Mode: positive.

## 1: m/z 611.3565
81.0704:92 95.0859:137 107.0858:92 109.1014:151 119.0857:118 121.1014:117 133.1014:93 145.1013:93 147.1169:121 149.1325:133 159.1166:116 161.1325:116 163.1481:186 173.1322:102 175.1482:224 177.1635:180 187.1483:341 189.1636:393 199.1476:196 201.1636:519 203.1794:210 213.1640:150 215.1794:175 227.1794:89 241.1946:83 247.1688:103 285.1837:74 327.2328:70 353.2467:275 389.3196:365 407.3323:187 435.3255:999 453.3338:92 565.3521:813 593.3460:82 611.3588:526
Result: Ion formula C36H51O8+; adduct and structure open. Retention time: 342 s.
Annotated peaks: 611.3588 = C36H51O8+ (precursor); 593.3460 = C36H49O7+; 565.3521 = C35H49O6+; 435.3255 = C30H43O2+; 407.3323 = C29H43O+; 389.3196 = C29H41+; 353.2467 = C24H33O2+; 327.2328 = C22H31O2+; 247.1688 = C16H23O2+; 241.1946 = C18H25+; 227.1794 = C17H23+; 215.1794 = C16H23+; 213.1640 = C16H21+; 203.1794 = C15H23+; 201.1636 = C15H21+; 199.1476 = C15H19+; 189.1636 = C14H21+; 187.1483 = C14H19+; 177.1635 = C13H21+; 175.1482 = C13H19+; 173.1322 = C13H17+; 163.1481 = C12H19+; 161.1325 = C12H17+; 159.1166 = C12H15+; 149.1325 = C11H17+; 147.1169 = C11H15+; 145.1013 = C11H13+; 133.1014 = C10H13+; 121.1014 = C9H13+; 119.0857 = C9H11+; 109.1014 = C8H13+; 107.0858 = C8H11+; 95.0859 = C7H11+; 81.0704 = C6H9+

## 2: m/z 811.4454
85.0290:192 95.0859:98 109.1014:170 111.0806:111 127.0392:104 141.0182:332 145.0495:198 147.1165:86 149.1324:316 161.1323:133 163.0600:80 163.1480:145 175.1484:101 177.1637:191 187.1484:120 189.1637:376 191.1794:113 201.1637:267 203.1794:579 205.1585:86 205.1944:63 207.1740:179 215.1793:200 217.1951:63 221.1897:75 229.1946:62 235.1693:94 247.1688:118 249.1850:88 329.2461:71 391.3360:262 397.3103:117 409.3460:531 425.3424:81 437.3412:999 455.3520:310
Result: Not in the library, but it fragments like (3beta,5xi,9xi)-3-{[2-O-(beta-D-Glucopyranosyl)-beta-D-glucopyranosyl]oxy}-23-hydroxyolean-12-en-28-oic acid (CC1(C)CCC2(C(=O)O)CCC3(C)C(=CCC4C5(C)CCC(OC6OC(CO)C(O)C(O)C6OC6OC(CO)C(O)C(O)C6O)C(C)(CO)C5CCC43C)C2C1) offset by +13.9793 = +O -H2. Likely C42H66O15, observed as [M+H]+. Probably CH2 oxidized to a carbonyl; the site is not known. The scaffold is a hypothesis. Retention time: 348 s.
Annotated peaks: 455.3520 = C30H47O3+; 437.3412 = C30H45O2+; 425.3424 = C29H45O2+; 409.3460 = C29H45O+; 397.3103 = C27H41O2+; 391.3360 = C29H43+; 249.1850 = C16H25O2+; 247.1688 = C16H23O2+; 235.1693 = C15H23O2+; 221.1897 = C15H25O+; 215.1793 = C16H23+; 207.1740 = C14H23O+; 205.1585 = C14H21O+; 203.1794 = C15H23+; 201.1637 = C15H21+; 191.1794 = C14H23+; 189.1637 = C14H21+; 187.1484 = C14H19+; 177.1637 = C13H21+; 175.1484 = C13H19+; 163.1480 = C12H19+; 163.0600 = C6H11O5+; 161.1323 = C12H17+; 149.1324 = C11H17+; 147.1165 = C11H15+; 145.0495 = C6H9O4+; 141.0182 = C6H5O4+; 127.0392 = C6H7O3+; 111.0806 = C7H11O+; 109.1014 = C8H13+; 95.0859 = C7H11+; 85.0290 = C4H5O2+

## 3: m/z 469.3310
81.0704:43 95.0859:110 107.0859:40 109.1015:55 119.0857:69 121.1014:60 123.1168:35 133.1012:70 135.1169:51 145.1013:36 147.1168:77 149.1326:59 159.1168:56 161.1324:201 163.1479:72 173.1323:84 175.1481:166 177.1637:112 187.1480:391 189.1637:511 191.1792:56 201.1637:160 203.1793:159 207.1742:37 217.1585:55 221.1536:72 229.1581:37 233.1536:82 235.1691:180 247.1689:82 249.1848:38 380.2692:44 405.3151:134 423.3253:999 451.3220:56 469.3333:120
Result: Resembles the [M+H]+ spectrum of Hederagenin (CC1(C)CCC2(C(=O)O)CCC3(C)C(=CCC4C5(C)CCC(O)C(C)(CO)C5CCC43C)C2C1, m/z 473.3625); the precursor differs by -H4. Likely C30H44O4, observed as [M+H]+. Reads as four fewer hydrogens (two more double bonds or rings). Treat the relationship as a lead only. Retention time: 351 s.
Annotated peaks: 469.3333 = C30H45O4+ (precursor); 451.3220 = C30H43O3+; 423.3253 = C29H43O2+; 405.3151 = C29H41O+; 247.1689 = C16H23O2+; 217.1585 = C15H21O+; 207.1742 = C14H23O+; 203.1793 = C15H23+; 201.1637 = C15H21+; 191.1792 = C14H23+; 189.1637 = C14H21+; 187.1480 = C14H19+; 177.1637 = C13H21+; 175.1481 = C13H19+; 173.1323 = C13H17+; 163.1479 = C12H19+; 161.1324 = C12H17+; 159.1168 = C12H15+; 149.1326 = C11H17+; 147.1168 = C11H15+; 145.1013 = C11H13+; 135.1169 = C10H15+; 133.1012 = C10H13+; 123.1168 = C9H15+; 121.1014 = C9H13+; 119.0857 = C9H11+; 109.1015 = C8H13+; 107.0859 = C8H11+; 95.0859 = C7H11+; 81.0704 = C6H9+

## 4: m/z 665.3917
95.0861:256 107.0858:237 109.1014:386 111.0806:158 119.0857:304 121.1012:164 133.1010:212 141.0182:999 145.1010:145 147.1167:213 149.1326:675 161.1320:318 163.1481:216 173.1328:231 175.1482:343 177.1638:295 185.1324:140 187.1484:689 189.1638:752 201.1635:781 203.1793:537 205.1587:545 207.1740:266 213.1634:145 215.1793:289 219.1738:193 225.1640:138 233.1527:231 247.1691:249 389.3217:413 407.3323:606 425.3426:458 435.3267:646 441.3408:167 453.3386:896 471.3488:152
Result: Likely formula C36H56O11 ([M+H]+, ion C36H57O11+). Retention time: 353 s.
Annotated peaks: 471.3488 = C30H47O4+; 435.3267 = C30H43O2+; 425.3426 = C29H45O2+; 407.3323 = C29H43O+; 389.3217 = C29H41+; 247.1691 = C16H23O2+; 233.1527 = C15H21O2+; 225.1640 = C17H21+; 219.1738 = C15H23O+; 215.1793 = C16H23+; 213.1634 = C16H21+; 207.1740 = C14H23O+; 205.1587 = C14H21O+; 203.1793 = C15H23+; 201.1635 = C15H21+; 189.1638 = C14H21+; 187.1484 = C14H19+; 185.1324 = C14H17+; 177.1638 = C13H21+; 175.1482 = C13H19+; 173.1328 = C13H17+; 163.1481 = C12H19+; 161.1320 = C12H17+; 149.1326 = C11H17+; 147.1167 = C11H15+; 145.1010 = C11H13+; 141.0182 = C6H5O4+; 133.1010 = C10H13+; 121.1012 = C9H13+; 119.0857 = C9H11+; 111.0806 = C7H11O+; 109.1014 = C8H13+; 107.0858 = C8H11+; 95.0861 = C7H11+

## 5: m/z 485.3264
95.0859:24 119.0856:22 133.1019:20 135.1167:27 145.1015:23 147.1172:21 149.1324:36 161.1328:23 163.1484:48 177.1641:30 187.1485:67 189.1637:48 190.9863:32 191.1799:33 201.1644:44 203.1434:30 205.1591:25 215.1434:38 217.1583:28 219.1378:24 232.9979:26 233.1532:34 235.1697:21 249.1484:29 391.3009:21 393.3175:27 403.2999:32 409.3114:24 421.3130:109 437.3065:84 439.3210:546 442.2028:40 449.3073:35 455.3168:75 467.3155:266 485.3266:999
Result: Ion formula C30H45O5+; adduct and structure open. Possibly formed in the source. Retention time: 363 s.
Annotated peaks: 485.3266 = C30H45O5+ (precursor); 467.3155 = C30H43O4+; 455.3168 = C29H43O4+; 439.3210 = C29H43O3+; 437.3065 = C29H41O3+; 409.3114 = C28H41O2+; 403.2999 = C29H39O+; 249.1484 = C15H21O3+; 233.1532 = C15H21O2+; 219.1378 = C14H19O2+; 217.1583 = C15H21O+; 215.1434 = C15H19O+; 205.1591 = C14H21O+; 203.1434 = C14H19O+; 201.1644 = C15H21+; 191.1799 = C14H23+; 189.1637 = C14H21+; 187.1485 = C14H19+; 177.1641 = C13H21+; 163.1484 = C12H19+; 161.1328 = C12H17+; 149.1324 = C11H17+; 145.1015 = C11H13+; 135.1167 = C10H15+; 119.0856 = C9H11+; 95.0859 = C7H11+

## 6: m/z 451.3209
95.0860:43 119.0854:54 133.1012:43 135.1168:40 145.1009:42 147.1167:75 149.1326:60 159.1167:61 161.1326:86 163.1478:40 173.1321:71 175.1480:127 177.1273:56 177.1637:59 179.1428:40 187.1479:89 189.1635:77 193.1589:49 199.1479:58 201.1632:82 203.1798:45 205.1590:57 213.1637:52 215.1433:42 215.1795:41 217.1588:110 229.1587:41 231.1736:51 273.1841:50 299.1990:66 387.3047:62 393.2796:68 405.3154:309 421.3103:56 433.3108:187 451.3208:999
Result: Tentative: Dysolenticin B (C30H42O3, [M+H]+), CC(C)=CC1C=C(C2CCC3(C)C4=CCC5C(C)(C)C(=O)CCC5(C)C4CCC23C)C(=O)O1, or a close isomer. Compound class: Lipids and lipid-like molecules > Prenol lipids. Retention time: 364 s.
Annotated peaks: 451.3208 = C30H43O3+ (precursor); 433.3108 = C30H41O2+; 405.3154 = C29H41O+; 387.3047 = C29H39+; 231.1736 = C16H23O+; 229.1587 = C16H21O+; 217.1588 = C15H21O+; 215.1795 = C16H23+; 213.1637 = C16H21+; 203.1798 = C15H23+; 201.1632 = C15H21+; 199.1479 = C15H19+; 189.1635 = C14H21+; 187.1479 = C14H19+; 177.1637 = C13H21+; 175.1480 = C13H19+; 173.1321 = C13H17+; 163.1478 = C12H19+; 161.1326 = C12H17+; 159.1167 = C12H15+; 149.1326 = C11H17+; 147.1167 = C11H15+; 145.1009 = C11H13+; 135.1168 = C10H15+; 133.1012 = C10H13+; 119.0854 = C9H11+

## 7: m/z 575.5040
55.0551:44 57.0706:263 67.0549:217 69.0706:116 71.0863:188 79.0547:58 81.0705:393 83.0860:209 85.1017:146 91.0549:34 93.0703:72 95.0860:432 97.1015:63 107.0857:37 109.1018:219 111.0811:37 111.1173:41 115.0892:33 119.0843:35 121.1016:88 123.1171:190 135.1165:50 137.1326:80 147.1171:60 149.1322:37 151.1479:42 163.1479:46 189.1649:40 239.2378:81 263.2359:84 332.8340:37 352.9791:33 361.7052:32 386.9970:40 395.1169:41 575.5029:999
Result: Likely formula C37H68O5 ([M+H-H2O]+, ion C37H67O4+). Class: Glycerolipids. Retention time: 369 s.
Annotated peaks: 575.5029 = C37H67O4+ (precursor); 263.2359 = C18H31O+; 239.2378 = C16H31O+; 163.1479 = C12H19+; 151.1479 = C11H19+; 149.1322 = C11H17+; 147.1171 = C11H15+; 137.1326 = C10H17+; 135.1165 = C10H15+; 123.1171 = C9H15+; 121.1016 = C9H13+; 111.1173 = C8H15+; 111.0811 = C7H11O+; 109.1018 = C8H13+; 107.0857 = C8H11+; 97.1015 = C7H13+; 95.0860 = C7H11+; 93.0703 = C7H9+; 91.0549 = C7H7+; 85.1017 = C6H13+; 83.0860 = C6H11+; 81.0705 = C6H9+; 79.0547 = C6H7+; 71.0863 = C5H11+; 69.0706 = C5H9+; 67.0549 = C5H7+; 57.0706 = C4H9+; 55.0551 = C4H7+

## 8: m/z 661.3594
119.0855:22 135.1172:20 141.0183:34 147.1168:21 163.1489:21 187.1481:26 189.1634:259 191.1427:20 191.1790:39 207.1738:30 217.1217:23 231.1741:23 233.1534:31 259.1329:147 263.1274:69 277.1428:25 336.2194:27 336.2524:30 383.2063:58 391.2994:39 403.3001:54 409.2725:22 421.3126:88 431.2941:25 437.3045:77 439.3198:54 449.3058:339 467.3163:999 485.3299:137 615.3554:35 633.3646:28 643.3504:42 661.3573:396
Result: Ion formula C36H53O11+; adduct and structure open. Retention time: 374 s.
Annotated peaks: 661.3573 = C36H53O11+ (precursor); 643.3504 = C36H51O10+; 467.3163 = C30H43O4+; 449.3058 = C30H41O3+; 439.3198 = C29H43O3+; 437.3045 = C29H41O3+; 403.3001 = C29H39O+; 383.2063 = C20H31O7+; 263.1274 = C15H19O4+; 259.1329 = C16H19O3+; 189.1634 = C14H21+

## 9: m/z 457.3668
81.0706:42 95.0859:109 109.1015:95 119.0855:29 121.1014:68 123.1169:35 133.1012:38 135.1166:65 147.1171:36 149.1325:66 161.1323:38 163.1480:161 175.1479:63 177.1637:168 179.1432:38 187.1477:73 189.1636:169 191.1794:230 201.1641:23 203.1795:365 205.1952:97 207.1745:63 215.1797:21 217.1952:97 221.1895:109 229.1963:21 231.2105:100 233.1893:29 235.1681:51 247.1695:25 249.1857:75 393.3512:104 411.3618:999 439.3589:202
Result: Likely formula C30H48O3 ([M+H]+, ion C30H49O3+). Class: Prenol lipids. Retention time: 381 s.
Annotated peaks: 439.3589 = C30H47O2+; 411.3618 = C29H47O+; 393.3512 = C29H45+; 249.1857 = C16H25O2+; 231.2105 = C17H27+; 221.1895 = C15H25O+; 217.1952 = C16H25+; 207.1745 = C14H23O+; 205.1952 = C15H25+; 203.1795 = C15H23+; 191.1794 = C14H23+; 189.1636 = C14H21+; 187.1477 = C14H19+; 177.1637 = C13H21+; 175.1479 = C13H19+; 163.1480 = C12H19+; 149.1325 = C11H17+; 135.1166 = C10H15+; 121.1014 = C9H13+; 109.1015 = C8H13+; 95.0859 = C7H11+; 81.0706 = C6H9+
Candidates for C30H48O3 [M+H]+, with the chance of each: Oleanolic acid, CC1(C)CCC2(C(=O)O)CCC3(C)C(=CCC4C5(C)CCC(O)C(C)(C)C5CCC43C)C2C1 (0.30); Ursolic acid, CC1CCC2(C(=O)O)CCC3(C)C(=CCC4C5(C)CCC(O)C(C)(C)C5CCC43C)C2C1C (0.15); CC(C)=C1CCC2(C(=O)O)CCC3(C)C(CCC4C5(C)CCC(O)C(C)(C)C5CCC43C)C12 (0.08); 28-oxoallobetulin, CC1(C)CCC23CCC4(C)C(CCC5C6(C)CCC(O)C(C)(C)C6CCC54C)C2C1OC3=O (0.04); Maprounic acid, CC1(C)CCC2(C(=O)O)CC=C3C(C)(CCC4C3(C)CCC3C(C)(C)C(O)CCC43C)C2C1 (0.03); other (0.40)

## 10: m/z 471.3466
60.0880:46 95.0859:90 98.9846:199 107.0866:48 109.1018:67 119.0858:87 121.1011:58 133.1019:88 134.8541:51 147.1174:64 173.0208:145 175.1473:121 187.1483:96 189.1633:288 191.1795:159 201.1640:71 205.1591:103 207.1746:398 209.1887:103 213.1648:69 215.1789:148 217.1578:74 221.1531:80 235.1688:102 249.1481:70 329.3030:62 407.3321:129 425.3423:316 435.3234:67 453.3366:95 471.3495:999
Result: Ion formula C30H47O4+; adduct and structure open. Class: Prenol lipids. Retention time: 392 s.
Annotated peaks: 471.3495 = C30H47O4+ (precursor); 453.3366 = C30H45O3+; 425.3423 = C29H45O2+; 407.3321 = C29H43O+; 249.1481 = C15H21O3+; 235.1688 = C15H23O2+; 221.1531 = C14H21O2+; 217.1578 = C15H21O+; 215.1789 = C16H23+; 213.1648 = C16H21+; 207.1746 = C14H23O+; 205.1591 = C14H21O+; 201.1640 = C15H21+; 191.1795 = C14H23+; 189.1633 = C14H21+; 187.1483 = C14H19+; 175.1473 = C13H19+; 147.1174 = C11H15+; 133.1019 = C10H13+; 121.1011 = C9H13+; 119.0858 = C9H11+; 109.1018 = C8H13+; 95.0859 = C7H11+

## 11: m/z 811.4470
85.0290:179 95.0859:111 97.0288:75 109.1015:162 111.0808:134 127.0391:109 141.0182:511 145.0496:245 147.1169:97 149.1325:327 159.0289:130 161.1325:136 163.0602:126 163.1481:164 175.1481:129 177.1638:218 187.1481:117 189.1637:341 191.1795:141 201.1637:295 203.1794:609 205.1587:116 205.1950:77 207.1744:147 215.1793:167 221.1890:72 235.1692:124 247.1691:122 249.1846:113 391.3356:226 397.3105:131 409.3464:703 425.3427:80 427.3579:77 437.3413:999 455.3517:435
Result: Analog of (3beta,5xi,9xi)-3-{[2-O-(beta-D-Glucopyranosyl)-beta-D-glucopyranosyl]oxy}-23-hydroxyolean-12-en-28-oic acid (CC1(C)CCC2(C(=O)O)CCC3(C)C(=CCC4C5(C)CCC(OC6OC(CO)C(O)C(O)C6OC6OC(CO)C(O)C(O)C6O)C(C)(CO)C5CCC43C)C2C1); mass difference +13.9793, +O -H2. Ion C42H67O15+, neutral C42H66O15. Reads as CH2 oxidized to a carbonyl. The formula is firmer than the structure. Retention time: 399 s.
Annotated peaks: 455.3517 = C30H47O3+; 437.3413 = C30H45O2+; 425.3427 = C29H45O2+; 409.3464 = C29H45O+; 397.3105 = C27H41O2+; 391.3356 = C29H43+; 249.1846 = C16H25O2+; 247.1691 = C16H23O2+; 235.1692 = C15H23O2+; 221.1890 = C15H25O+; 215.1793 = C16H23+; 207.1744 = C14H23O+; 205.1587 = C14H21O+; 203.1794 = C15H23+; 201.1637 = C15H21+; 191.1795 = C14H23+; 189.1637 = C14H21+; 187.1481 = C14H19+; 177.1638 = C13H21+; 175.1481 = C13H19+; 163.1481 = C12H19+; 163.0602 = C6H11O5+; 161.1325 = C12H17+; 159.0289 = C6H7O5+; 149.1325 = C11H17+; 147.1169 = C11H15+; 145.0496 = C6H9O4+; 141.0182 = C6H5O4+; 127.0391 = C6H7O3+; 111.0808 = C7H11O+; 109.1015 = C8H13+; 97.0288 = C5H5O2+; 95.0859 = C7H11+; 85.0290 = C4H5O2+

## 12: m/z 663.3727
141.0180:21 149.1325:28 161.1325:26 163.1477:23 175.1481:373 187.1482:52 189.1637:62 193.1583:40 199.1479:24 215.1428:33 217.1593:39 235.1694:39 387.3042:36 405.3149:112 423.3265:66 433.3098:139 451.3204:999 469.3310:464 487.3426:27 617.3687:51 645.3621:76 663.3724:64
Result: Likely formula C36H54O11 ([M+H]+, ion C36H55O11+). Retention time: 403 s.
Annotated peaks: 663.3724 = C36H55O11+ (precursor); 645.3621 = C36H53O10+; 617.3687 = C35H53O9+; 469.3310 = C30H45O4+; 451.3204 = C30H43O3+; 433.3098 = C30H41O2+; 423.3265 = C29H43O2+; 405.3149 = C29H41O+; 193.1583 = C13H21O+; 189.1637 = C14H21+; 187.1482 = C14H19+; 175.1481 = C13H19+
Candidates for C36H54O11 [M+H]+, with the chance of each: CC1(C(=O)O)CCC2(C)CCC3(C)C(=CC(=O)C4C5(C)CCC(OC6OC(C(=O)O)C(O)C(O)C6O)C(C)(CO)C5CCC43C)C2C1 (in silico) (0.16); other (0.84)

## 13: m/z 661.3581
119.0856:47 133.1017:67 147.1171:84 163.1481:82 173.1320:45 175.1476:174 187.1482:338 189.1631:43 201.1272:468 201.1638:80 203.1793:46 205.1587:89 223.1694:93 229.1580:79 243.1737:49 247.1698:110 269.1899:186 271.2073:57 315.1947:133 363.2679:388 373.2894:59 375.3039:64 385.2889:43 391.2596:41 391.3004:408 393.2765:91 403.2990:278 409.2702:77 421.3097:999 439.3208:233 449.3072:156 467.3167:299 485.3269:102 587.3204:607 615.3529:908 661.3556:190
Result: Ion formula C36H53O11+; adduct and structure open. Retention time: 406 s.
Annotated peaks: 661.3556 = C36H53O11+ (precursor); 615.3529 = C35H51O9+; 587.3204 = C33H47O9+; 485.3269 = C30H45O5+; 467.3167 = C30H43O4+; 439.3208 = C29H43O3+; 421.3097 = C29H41O2+; 403.2990 = C29H39O+; 391.3004 = C28H39O+; 385.2889 = C29H37+; 375.3039 = C28H39+; 373.2894 = C28H37+; 363.2679 = C26H35O+; 315.1947 = C20H27O3+; 269.1899 = C19H25O+; 247.1698 = C16H23O2+; 243.1737 = C17H23O+; 229.1580 = C16H21O+; 223.1694 = C14H23O2+; 205.1587 = C14H21O+; 203.1793 = C15H23+; 201.1638 = C15H21+; 201.1272 = C14H17O+; 189.1631 = C14H21+; 187.1482 = C14H19+; 175.1476 = C13H19+; 173.1320 = C13H17+; 163.1481 = C12H19+; 147.1171 = C11H15+; 133.1017 = C10H13+; 119.0856 = C9H11+

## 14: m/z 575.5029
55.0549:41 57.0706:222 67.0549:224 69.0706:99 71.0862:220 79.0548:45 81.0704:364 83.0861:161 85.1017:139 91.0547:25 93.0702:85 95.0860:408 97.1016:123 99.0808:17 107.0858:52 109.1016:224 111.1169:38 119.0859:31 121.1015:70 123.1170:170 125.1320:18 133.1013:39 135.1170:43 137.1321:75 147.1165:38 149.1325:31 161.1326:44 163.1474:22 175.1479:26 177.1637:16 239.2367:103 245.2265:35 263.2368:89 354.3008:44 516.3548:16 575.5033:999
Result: Ion formula C37H67O4+; adduct and structure open. Class: Glycerolipids. Retention time: 413 s.
Annotated peaks: 575.5033 = C37H67O4+ (precursor); 263.2368 = C18H31O+; 245.2265 = C18H29+; 239.2367 = C16H31O+; 175.1479 = C13H19+; 163.1474 = C12H19+; 161.1326 = C12H17+; 149.1325 = C11H17+; 147.1165 = C11H15+; 137.1321 = C10H17+; 135.1170 = C10H15+; 133.1013 = C10H13+; 125.1320 = C9H17+; 123.1170 = C9H15+; 121.1015 = C9H13+; 119.0859 = C9H11+; 111.1169 = C8H15+; 109.1016 = C8H13+; 107.0858 = C8H11+; 99.0808 = C6H11O+; 97.1016 = C7H13+; 95.0860 = C7H11+; 93.0702 = C7H9+; 91.0547 = C7H7+; 85.1017 = C6H13+; 83.0861 = C6H11+; 81.0704 = C6H9+; 79.0548 = C6H7+; 71.0862 = C5H11+; 69.0706 = C5H9+; 67.0549 = C5H7+; 57.0706 = C4H9+; 55.0549 = C4H7+

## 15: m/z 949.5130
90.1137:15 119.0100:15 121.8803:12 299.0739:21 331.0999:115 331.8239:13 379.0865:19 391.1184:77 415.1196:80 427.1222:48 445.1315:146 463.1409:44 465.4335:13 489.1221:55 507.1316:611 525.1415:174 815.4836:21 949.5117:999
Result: [M+Na]+ of C48H78O17; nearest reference OC1C(O)C(C(=O)O)OC(OC2CCC3(C)C(CCC4(C)C3CC=C3C5CC(C)(C)CC(O)C5(C)CCC34C)C2(C)C)C1OC1OC(CO)C(O)C(O)C1OC1OC(C)C(O)C(O)C1O, or a close isomer. Compound class: Lipids and lipid-like molecules / Prenol lipids. Retention time: 414 s.
Annotated peaks: 949.5117 = C48H78NaO17+ (precursor); 525.1415 = C18H30NaO16+; 507.1316 = C18H28NaO15+; 463.1409 = C17H28NaO13+; 445.1315 = C17H26NaO12+; 415.1196 = C16H24NaO11+; 391.1184 = C23H19O6+; 379.0865 = C14H19O12+; 331.0999 = C12H20NaO9+; 299.0739 = C11H16NaO8+; 119.0100 = C5H4NaO2+

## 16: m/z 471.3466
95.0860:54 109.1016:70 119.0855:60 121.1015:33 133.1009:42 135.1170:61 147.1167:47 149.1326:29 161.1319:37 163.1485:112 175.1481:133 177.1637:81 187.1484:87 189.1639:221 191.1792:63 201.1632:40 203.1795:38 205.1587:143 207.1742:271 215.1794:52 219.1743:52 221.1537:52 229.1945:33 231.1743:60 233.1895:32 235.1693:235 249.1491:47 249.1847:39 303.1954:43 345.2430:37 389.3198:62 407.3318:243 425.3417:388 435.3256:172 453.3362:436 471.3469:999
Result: Ion formula C30H47O4+; adduct and structure open. Class: Prenol lipids. Retention time: 415 s.
Annotated peaks: 471.3469 = C30H47O4+ (precursor); 453.3362 = C30H45O3+; 435.3256 = C30H43O2+; 425.3417 = C29H45O2+; 407.3318 = C29H43O+; 389.3198 = C29H41+; 345.2430 = C22H33O3+; 303.1954 = C19H27O3+; 249.1847 = C16H25O2+; 249.1491 = C15H21O3+; 235.1693 = C15H23O2+; 233.1895 = C16H25O+; 231.1743 = C16H23O+; 229.1945 = C17H25+; 221.1537 = C14H21O2+; 219.1743 = C15H23O+; 215.1794 = C16H23+; 207.1742 = C14H23O+; 205.1587 = C14H21O+; 203.1795 = C15H23+; 201.1632 = C15H21+; 191.1792 = C14H23+; 189.1639 = C14H21+; 187.1484 = C14H19+; 177.1637 = C13H21+; 175.1481 = C13H19+; 163.1485 = C12H19+; 161.1319 = C12H17+; 149.1326 = C11H17+; 147.1167 = C11H15+; 135.1170 = C10H15+; 133.1009 = C10H13+; 121.1015 = C9H13+; 119.0855 = C9H11+; 109.1016 = C8H13+; 95.0860 = C7H11+

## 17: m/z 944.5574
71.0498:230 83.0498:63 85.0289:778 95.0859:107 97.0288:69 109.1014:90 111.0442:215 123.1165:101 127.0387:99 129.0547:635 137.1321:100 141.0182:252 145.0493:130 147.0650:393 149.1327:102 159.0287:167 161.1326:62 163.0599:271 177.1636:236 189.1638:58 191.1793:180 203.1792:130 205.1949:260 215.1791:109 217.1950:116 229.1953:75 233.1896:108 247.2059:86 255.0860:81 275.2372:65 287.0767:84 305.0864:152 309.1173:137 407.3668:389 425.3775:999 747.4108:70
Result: C48H78O17, [M+NH4]+, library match (level 2). SMILES C12CC(C)(C)CC(O)C1(C)CCC1(C)C2=CCC2C3(C)CCC(OC4OC(C(=O)O)C(O)C(O)C4OC4OC(CO)C(O)C(O)C4OC4OC(C)C(O)C(O)C4O)C(C)(C)C3CCC21C Stereochemistry is not determined. Belongs to Lipids and lipid-like molecules / Prenol lipids. Retention time: 415 s.
Annotated peaks: 425.3775 = C30H49O+; 407.3668 = C30H47+; 309.1173 = C12H21O9+; 305.0864 = C12H17O9+; 287.0767 = C12H15O8+; 275.2372 = C19H31O+; 255.0860 = C12H15O6+; 247.2059 = C17H27O+; 233.1896 = C16H25O+; 229.1953 = C17H25+; 217.1950 = C16H25+; 215.1791 = C16H23+; 205.1949 = C15H25+; 203.1792 = C15H23+; 191.1793 = C14H23+; 177.1636 = C13H21+; 163.0599 = C6H11O5+; 159.0287 = C6H7O5+; 147.0650 = C6H11O4+; 145.0493 = C6H9O4+; 141.0182 = C6H5O4+; 129.0547 = C6H9O3+; 127.0387 = C6H7O3+; 111.0442 = C6H7O2+; 109.1014 = C8H13+; 85.0289 = C4H5O2+; 71.0498 = C4H7O+

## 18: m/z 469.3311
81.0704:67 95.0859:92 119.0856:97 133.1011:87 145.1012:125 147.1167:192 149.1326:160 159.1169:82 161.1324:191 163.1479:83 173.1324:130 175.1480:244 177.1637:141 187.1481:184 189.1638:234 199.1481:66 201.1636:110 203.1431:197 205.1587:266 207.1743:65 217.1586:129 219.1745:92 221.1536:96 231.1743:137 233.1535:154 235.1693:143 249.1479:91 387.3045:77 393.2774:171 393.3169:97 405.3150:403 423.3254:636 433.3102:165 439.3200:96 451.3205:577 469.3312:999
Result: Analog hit: Hederagenin | CC1(C)CCC2(C(=O)O)CCC3(C)C(=CCC4C5(C)CCC(O)C(C)(CO)C5CCC43C)C2C1 | [M+H]+ | delta -4.0313 | -H4. Ion C30H45O4+, neutral C30H44O4. The scaffold is a hypothesis. Retention time: 421 s.
Annotated peaks: 469.3312 = C30H45O4+ (precursor); 451.3205 = C30H43O3+; 433.3102 = C30H41O2+; 423.3254 = C29H43O2+; 405.3150 = C29H41O+; 387.3045 = C29H39+; 219.1745 = C15H23O+; 217.1586 = C15H21O+; 207.1743 = C14H23O+; 205.1587 = C14H21O+; 203.1431 = C14H19O+; 201.1636 = C15H21+; 199.1481 = C15H19+; 189.1638 = C14H21+; 187.1481 = C14H19+; 177.1637 = C13H21+; 175.1480 = C13H19+; 173.1324 = C13H17+; 163.1479 = C12H19+; 161.1324 = C12H17+; 159.1169 = C12H15+; 149.1326 = C11H17+; 147.1167 = C11H15+; 145.1012 = C11H13+; 133.1011 = C10H13+; 119.0856 = C9H11+; 95.0859 = C7H11+; 81.0704 = C6H9+

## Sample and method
Species: Sesbania emerus
Mass spectrometer: Orbitrap Fusion
Setting: botanical garden, adult live plants
Data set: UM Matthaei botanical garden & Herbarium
